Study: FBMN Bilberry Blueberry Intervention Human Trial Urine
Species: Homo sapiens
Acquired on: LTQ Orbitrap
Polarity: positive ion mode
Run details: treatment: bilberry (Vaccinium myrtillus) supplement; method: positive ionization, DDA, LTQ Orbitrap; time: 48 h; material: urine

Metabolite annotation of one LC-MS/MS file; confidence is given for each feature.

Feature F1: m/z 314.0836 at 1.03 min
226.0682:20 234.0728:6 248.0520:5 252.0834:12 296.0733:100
Ion formula C11H17NNaO8+; adduct and structure open. (p = 0.98).
Fragment ions: 296.0733 = C11H15NNaO7+ (loss of H2O); 252.0834 = C10H15NNaO5+ (loss of CH2O3); 234.0728 = C10H13NNaO4+ (loss of CH4O4); 226.0682 = C8H13NNaO5+ (loss of C3H4O3)

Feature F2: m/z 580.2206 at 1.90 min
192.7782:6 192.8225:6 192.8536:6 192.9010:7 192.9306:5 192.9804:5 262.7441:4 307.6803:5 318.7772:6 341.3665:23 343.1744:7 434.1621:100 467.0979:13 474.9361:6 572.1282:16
C22H39NNaO15+; most likely C22H39NO15 as [M+Na]+. No structure assigned. Class: Organooxygen compounds. Another ion of the same compound would help confirm this. (p = 0.90).
Fragment ions: 467.0979 = C15H24NaO15+; 434.1621 = C16H29NNaO11+; 343.1744 = C17H27O7+

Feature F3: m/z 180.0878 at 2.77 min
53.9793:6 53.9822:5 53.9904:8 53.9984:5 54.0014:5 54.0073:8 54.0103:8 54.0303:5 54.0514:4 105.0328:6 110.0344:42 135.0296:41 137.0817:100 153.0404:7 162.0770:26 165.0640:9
C7H10N5O+; most likely C7H9N5O as [M+H]+. No structure assigned. Class: Imidazopyrimidines. (p = 0.99).
Fragment ions: 162.0770 = C7H8N5+ (loss of H2O); 137.0817 = C6H9N4+ (loss of HNCO); 135.0296 = C5H3N4O+ (loss of C2H7N); 110.0344 = C4H4N3O+ (loss of C3H6N2)
Chance of each structure for C7H9N5O [M+H]+: CN(C)c1nc2nc[nH]c2c(=O)[nH]1, p=0.16; other, p=0.84

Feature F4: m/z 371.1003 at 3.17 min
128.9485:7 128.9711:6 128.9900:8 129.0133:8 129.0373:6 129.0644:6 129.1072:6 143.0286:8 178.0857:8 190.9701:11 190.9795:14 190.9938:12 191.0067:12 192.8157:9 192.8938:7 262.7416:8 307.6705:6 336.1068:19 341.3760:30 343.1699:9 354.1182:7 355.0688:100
No confident match or formula.

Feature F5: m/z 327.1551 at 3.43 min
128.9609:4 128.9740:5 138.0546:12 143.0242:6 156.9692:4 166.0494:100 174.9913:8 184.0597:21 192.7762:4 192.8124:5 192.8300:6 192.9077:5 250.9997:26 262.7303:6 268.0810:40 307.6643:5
Ion formula C15H23N2O6+; adduct and structure open. (p = 0.92).
Fragment ions: 268.0810 = C12H14NO6+ (loss of C3H9N); 184.0597 = C8H10NO4+; 166.0494 = C8H8NO3+; 138.0546 = C7H8NO2+

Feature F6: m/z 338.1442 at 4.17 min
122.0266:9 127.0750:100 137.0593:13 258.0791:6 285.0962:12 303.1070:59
C13H24NO9+; most likely C13H20O9 as [M+NH4]+. No structure assigned. (p = 0.92).
Fragment ions: 303.1070 = C13H19O8+ (loss of H2O + NH3); 285.0962 = C13H17O7+ (loss of 2 H2O + NH3); 137.0593 = C8H9O2+; 127.0750 = C7H11O2+

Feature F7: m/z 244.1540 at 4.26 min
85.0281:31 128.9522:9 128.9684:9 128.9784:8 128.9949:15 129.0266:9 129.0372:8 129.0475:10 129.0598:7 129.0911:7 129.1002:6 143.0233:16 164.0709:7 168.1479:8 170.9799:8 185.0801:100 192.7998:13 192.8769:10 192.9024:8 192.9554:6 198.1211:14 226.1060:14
Ion formula C12H22NO4+; adduct and structure open. (p = 0.93).
Fragment ions: 185.0801 = C9H13O4+ (loss of C3H9N); 164.0709 = C9H10NO2+ (loss of C3H12O2); 129.0911 = C7H13O2+; 85.0281 = C4H5O2+

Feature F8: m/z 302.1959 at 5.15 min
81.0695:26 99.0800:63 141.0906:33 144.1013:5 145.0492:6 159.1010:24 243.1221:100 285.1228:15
Ion formula C15H28NO5+; adduct and structure open. (p = 1.00).
Fragment ions: 243.1221 = C12H19O5+ (loss of C3H9N); 159.1010 = C8H15O3+; 145.0492 = C6H9O4+; 144.1013 = C7H14NO2+; 141.0906 = C8H13O2+; 99.0800 = C6H11O+; 81.0695 = C6H9+

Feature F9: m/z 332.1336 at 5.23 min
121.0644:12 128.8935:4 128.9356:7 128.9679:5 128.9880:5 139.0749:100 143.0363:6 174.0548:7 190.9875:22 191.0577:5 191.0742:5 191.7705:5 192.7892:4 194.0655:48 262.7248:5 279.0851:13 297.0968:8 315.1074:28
Ion formula C14H22NO8+; adduct and structure open. (p = 0.95).
Fragment ions: 315.1074 = C14H19O8+ (loss of NH3); 297.0968 = C14H17O7+ (loss of H2O + NH3); 279.0851 = C14H15O6+ (loss of 2 H2O + NH3); 194.0655 = C6H12NO6+; 174.0548 = C10H8NO2+; 139.0749 = C8H11O2+; 121.0644 = C8H9O+

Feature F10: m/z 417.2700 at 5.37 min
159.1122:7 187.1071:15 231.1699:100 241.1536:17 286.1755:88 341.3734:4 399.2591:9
C19H37N4O6+; most likely C19H36N4O6 as [M+H]+. No structure assigned. (p = 0.99).
Fragment ions: 399.2591 = C19H35N4O5+ (loss of H2O); 286.1755 = C13H24N3O4+; 241.1536 = C12H21N2O3+; 231.1699 = C11H23N2O3+; 187.1071 = C8H15N2O3+; 159.1122 = C7H15N2O2+
Chance of each structure for C19H36N4O6 [M+H]+: CC(C)CC(NC(=O)C(NC(=O)C(NC(=O)C(N)CO)C(C)C)C(C)C)C(=O)O (in silico), p=0.13; CCC(C)C(NC(=O)C(NC(=O)C(NC(=O)C(N)CO)C(C)C)C(C)C)C(=O)O (in silico), p=0.07; other, p=0.80

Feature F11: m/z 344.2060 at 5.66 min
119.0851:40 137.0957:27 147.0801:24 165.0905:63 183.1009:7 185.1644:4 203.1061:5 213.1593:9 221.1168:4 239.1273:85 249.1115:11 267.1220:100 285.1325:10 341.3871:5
Ion formula C17H30NO6+; adduct and structure open. (p = 0.98).
Fragment ions: 285.1325 = C14H21O6+ (loss of C3H9N); 267.1220 = C14H19O5+ (loss of C3H11NO); 249.1115 = C14H17O4+ (loss of C3H13NO2); 239.1273 = C13H19O4+; 183.1009 = C10H15O3+; 165.0905 = C10H13O2+; 147.0801 = C10H11O+; 137.0957 = C9H13O+; 119.0851 = C9H11+

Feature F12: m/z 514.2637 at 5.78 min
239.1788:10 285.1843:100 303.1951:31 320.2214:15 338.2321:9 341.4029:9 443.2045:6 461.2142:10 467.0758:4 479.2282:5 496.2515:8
Ion formula C25H40NO10+; adduct and structure open. Class: Organooxygen compounds. (p = 1.00).
Fragment ions: 496.2515 = C25H38NO9+ (loss of H2O); 479.2282 = C25H35O9+ (loss of H2O + NH3); 461.2142 = C25H33O8+ (loss of 2 H2O + NH3); 443.2045 = C25H31O7+ (loss of H9NO3); 338.2321 = C19H32NO4+; 320.2214 = C19H30NO3+; 303.1951 = C19H27O3+; 285.1843 = C19H25O2+; 239.1788 = C18H23+
